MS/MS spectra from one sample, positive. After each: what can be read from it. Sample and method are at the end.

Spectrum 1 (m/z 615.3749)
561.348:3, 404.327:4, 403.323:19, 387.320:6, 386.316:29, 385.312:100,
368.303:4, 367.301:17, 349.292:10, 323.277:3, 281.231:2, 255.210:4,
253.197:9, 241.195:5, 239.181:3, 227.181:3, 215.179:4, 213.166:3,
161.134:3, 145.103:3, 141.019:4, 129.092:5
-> C32H55O11+; most likely C32H54O11 as [M+H]+. No structure assigned. Class: Steroids and steroid derivatives. (p = 0.94). Elutes at 283 s.
Peaks:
  m/z 403.323 C26H43O3+
  m/z 385.312 C26H41O2+
  m/z 253.197 C19H25+
  m/z 241.195 C18H25+
  m/z 141.019 C6H5O4+
  m/z 129.092 C7H13O2+

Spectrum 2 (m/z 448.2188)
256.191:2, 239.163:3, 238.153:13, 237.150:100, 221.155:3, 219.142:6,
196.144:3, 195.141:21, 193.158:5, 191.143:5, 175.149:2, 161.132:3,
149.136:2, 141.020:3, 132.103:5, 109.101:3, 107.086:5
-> Ion formula C20H34NO10+; adduct and structure open. (p = 0.92). Elutes at 276 s.
Peaks:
  m/z 237.150 C14H21O3+
  m/z 219.142 C14H19O2+
  m/z 195.141 C12H19O2+
  m/z 191.143 C13H19O+
  m/z 107.086 C8H11+

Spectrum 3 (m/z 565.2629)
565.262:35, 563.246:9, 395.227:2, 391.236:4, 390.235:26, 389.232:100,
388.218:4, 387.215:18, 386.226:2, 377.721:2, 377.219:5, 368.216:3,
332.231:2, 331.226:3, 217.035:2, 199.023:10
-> Level 3: related to the [M+Na]+ ion of Cholic acid glucuronide, CC(CCC(=O)O)C1CCC2C3C(O)CC4CC(OC5OC(C(=O)O)C(O)C(O)C5O)CCC4(C)C3CC(O)C12C, with -C3H6 (-42.0470 Da). Ion C27H42NaO11+, neutral C27H42O11. The scaffold is a hypothesis. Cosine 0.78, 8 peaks. Elutes at 239 s.
Peaks:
  m/z 565.262 C27H42NaO11+ precursor
  m/z 389.232 C21H34NaO5+
  m/z 387.215 C21H32NaO5+
  m/z 331.226 C19H32NaO3+
  m/z 199.023 C6H8NaO6+

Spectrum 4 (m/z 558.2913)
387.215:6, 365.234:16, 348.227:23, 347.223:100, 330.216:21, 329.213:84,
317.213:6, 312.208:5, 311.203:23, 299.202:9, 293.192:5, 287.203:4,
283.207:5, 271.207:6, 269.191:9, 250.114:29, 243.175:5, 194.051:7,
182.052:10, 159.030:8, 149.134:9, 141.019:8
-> C27H44NO11+; most likely C27H40O11 as [M+NH4]+. No structure assigned. Class: Steroids and steroid derivatives. (p = 0.97). Elutes at 247 s.
Structure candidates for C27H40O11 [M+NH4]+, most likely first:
  CC12CCC(OC3OC(C(=O)O)C(O)C(O)C3O)CC1CCC1C2C(=O)CC2(C)C1CCC2(O)C(=O)CO 30%
  CC12CCC(O)CC1CCC1C2C(=O)CC2(C)C1CCC2(O)C(=O)COC1OC(C(=O)O)C(O)C(O)C1O 19%
  something else 51%
Peaks:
  m/z 365.234 C21H33O5+
  m/z 347.223 C21H31O4+
  m/z 329.213 C21H29O3+
  m/z 317.213 C20H29O3+
  m/z 299.202 C20H27O2+
  m/z 293.192 C21H25O+
  m/z 287.203 C19H27O2+
  m/z 283.207 C20H27O+
  m/z 271.207 C19H27O+
  m/z 269.191 C19H25O+
  m/z 243.175 C17H23O+
  m/z 159.030 C6H7O5+
  m/z 149.134 C11H17+
  m/z 141.019 C6H5O4+

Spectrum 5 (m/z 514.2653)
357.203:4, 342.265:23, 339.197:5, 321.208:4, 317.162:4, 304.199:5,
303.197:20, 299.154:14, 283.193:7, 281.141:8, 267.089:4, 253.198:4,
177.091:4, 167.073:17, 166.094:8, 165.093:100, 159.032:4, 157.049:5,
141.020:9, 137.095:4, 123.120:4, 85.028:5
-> Ion formula C25H40NO10+; adduct and structure open. (p = 0.97). Elutes at 281 s.
Peaks:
  m/z 342.265 C19H36NO4+
  m/z 339.197 C22H27O3+
  m/z 321.208 C19H29O4+
  m/z 303.197 C19H27O3+
  m/z 299.154 C15H23O6+
  m/z 283.193 C16H27O4+
  m/z 281.141 C15H21O5+
  m/z 167.073 C9H11O3+
  m/z 165.093 C10H13O2+
  m/z 157.049 C7H9O4+
  m/z 141.020 C6H5O4+
  m/z 85.028 C4H5O2+

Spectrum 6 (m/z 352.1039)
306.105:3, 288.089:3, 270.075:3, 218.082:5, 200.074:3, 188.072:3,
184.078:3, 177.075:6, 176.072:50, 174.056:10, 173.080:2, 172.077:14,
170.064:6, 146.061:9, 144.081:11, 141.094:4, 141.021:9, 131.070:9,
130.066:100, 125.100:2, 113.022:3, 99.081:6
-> C16H18NO8+; most likely C16H17NO8 as [M+H]+. No structure assigned. (p = 0.98). Elutes at 169 s.
Structure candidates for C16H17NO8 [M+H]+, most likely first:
  O=C(O)Cc1cn(C2OC(C(=O)O)C(O)C(O)C2O)c2ccccc12 (in silico) 19%
  Indolylacetylglucuronide, O=C(Cc1c[nH]c2ccccc12)OC1OC(C(=O)O)C(O)C(O)C1O 4%
  something else 77%
Peaks:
  m/z 218.082 C12H12NO3+
  m/z 176.072 C10H10NO2+
  m/z 174.056 C10H8NO2+
  m/z 172.077 C11H10NO+
  m/z 146.061 C9H8NO+
  m/z 144.081 C10H10N+
  m/z 130.066 C9H8N+
  m/z 99.081 C6H11O+

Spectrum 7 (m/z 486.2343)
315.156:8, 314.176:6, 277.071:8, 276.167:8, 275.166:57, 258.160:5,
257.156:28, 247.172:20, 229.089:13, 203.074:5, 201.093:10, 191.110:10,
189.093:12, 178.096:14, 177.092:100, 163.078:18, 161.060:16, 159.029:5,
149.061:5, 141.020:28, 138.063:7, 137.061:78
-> C23H36NO10+; most likely C23H32O10 as [M+NH4]+. No structure assigned. (p = 0.96). Elutes at 261 s.
Peaks:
  m/z 275.166 C17H23O3+
  m/z 257.156 C17H21O2+
  m/z 247.172 C16H23O2+
  m/z 229.089 C14H13O3+
  m/z 201.093 C13H13O2+
  m/z 191.110 C12H15O2+
  m/z 189.093 C12H13O2+
  m/z 177.092 C11H13O2+
  m/z 163.078 C10H11O2+
  m/z 161.060 C10H9O2+
  m/z 159.029 C6H7O5+
  m/z 149.061 C9H9O2+
  m/z 141.020 C6H5O4+
  m/z 137.061 C8H9O2+

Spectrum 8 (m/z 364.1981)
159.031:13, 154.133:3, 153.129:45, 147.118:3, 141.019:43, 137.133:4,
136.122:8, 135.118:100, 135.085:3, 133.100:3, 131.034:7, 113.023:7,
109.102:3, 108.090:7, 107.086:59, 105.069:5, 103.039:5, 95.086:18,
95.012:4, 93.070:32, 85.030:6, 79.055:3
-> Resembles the [M+NH4]+ spectrum of 2-(hydroxymethyl)-6-[4-(hydroxymethyl)-1-propan-2-ylcyclohex-3-en-1-yl]oxyoxane-3,4,5-triol (CC(C)C1(OC2OC(CO)C(O)C(O)C2O)CC=C(CO)CC1, m/z 350.2173); the precursor differs by +O -H2. Ion C16H30NO8+, neutral C16H26O8. Treat the relationship as a lead only. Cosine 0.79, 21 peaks. Elutes at 214 s.
Peaks:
  m/z 159.031 C6H7O5+
  m/z 153.129 C10H17O+
  m/z 141.019 C6H5O4+
  m/z 135.118 C10H15+
  m/z 109.102 C8H13+
  m/z 107.086 C8H11+
  m/z 95.086 C7H11+
  m/z 93.070 C7H9+
  m/z 85.030 C4H5O2+
  m/z 79.055 C6H7+

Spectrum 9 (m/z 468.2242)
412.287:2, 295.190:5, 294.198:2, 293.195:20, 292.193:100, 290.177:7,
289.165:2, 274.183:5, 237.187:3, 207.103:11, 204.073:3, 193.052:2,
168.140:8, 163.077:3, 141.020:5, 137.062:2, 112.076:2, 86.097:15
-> C23H34NO9+; most likely C23H33NO9 as [M+H]+. No structure assigned. (p = 0.91). Elutes at 237 s.
Structure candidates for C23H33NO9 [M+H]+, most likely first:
  COc1cc(CCCCC(=O)N2CCCCC2)ccc1OC1OC(C(=O)O)C(O)C(O)C1O (in silico) 20%
  something else 80%
Peaks:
  m/z 295.190 C17H27O4+
  m/z 292.193 C17H26NO3+
  m/z 290.177 C17H24NO3+
  m/z 274.183 C17H24NO2+
  m/z 207.103 C12H15O3+
  m/z 168.140 C10H18NO+
  m/z 141.020 C6H5O4+
  m/z 86.097 C5H12N+

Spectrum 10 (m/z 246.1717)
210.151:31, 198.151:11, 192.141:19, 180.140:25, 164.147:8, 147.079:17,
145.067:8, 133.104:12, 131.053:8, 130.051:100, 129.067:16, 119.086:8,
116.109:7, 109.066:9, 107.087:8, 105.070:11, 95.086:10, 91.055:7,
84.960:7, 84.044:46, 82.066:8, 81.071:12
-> Ion formula C12H24NO4+; adduct and structure open. (p = 0.97). Elutes at 158 s.
Peaks:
  m/z 210.151 C12H20NO2+ (2 H2O lost)
  m/z 198.151 C11H20NO2+ (CH4O2 lost)
  m/z 192.141 C12H18NO+ (3 H2O lost)
  m/z 180.140 C11H18NO+ (CH6O3 lost)
  m/z 130.051 C5H8NO3+
  m/z 119.086 C9H11+
  m/z 116.109 C6H14NO+
  m/z 109.066 C7H9O+
  m/z 107.087 C8H11+
  m/z 105.070 C8H9+
  m/z 95.086 C7H11+
  m/z 91.055 C7H7+
  m/z 84.044 C4H6NO+
  m/z 82.066 C5H8N+
  m/z 81.071 C6H9+

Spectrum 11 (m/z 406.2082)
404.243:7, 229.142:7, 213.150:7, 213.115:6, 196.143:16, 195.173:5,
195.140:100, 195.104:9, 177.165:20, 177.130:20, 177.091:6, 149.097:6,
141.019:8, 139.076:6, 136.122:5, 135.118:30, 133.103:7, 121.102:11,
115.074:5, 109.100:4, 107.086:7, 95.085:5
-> C18H32NO9+; most likely C18H28O9 as [M+NH4]+. No structure assigned. (p = 0.96). Elutes at 178 s.
Peaks:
  m/z 213.150 C12H21O3+
  m/z 213.115 C11H17O4+
  m/z 195.140 C12H19O2+
  m/z 195.104 C11H15O3+
  m/z 177.165 C13H21+
  m/z 177.130 C12H17O+
  m/z 149.097 C10H13O+
  m/z 141.019 C6H5O4+
  m/z 139.076 C8H11O2+
  m/z 135.118 C10H15+
  m/z 133.103 C10H13+
  m/z 121.102 C9H13+
  m/z 107.086 C8H11+

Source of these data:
Organism: Homo sapiens
Acquired on: impact
This injection: material: Urine; clinical group: type 1 diabetes; method: C18 RP-UHPLC, positive mode, Bruker Maxis Impact
Project: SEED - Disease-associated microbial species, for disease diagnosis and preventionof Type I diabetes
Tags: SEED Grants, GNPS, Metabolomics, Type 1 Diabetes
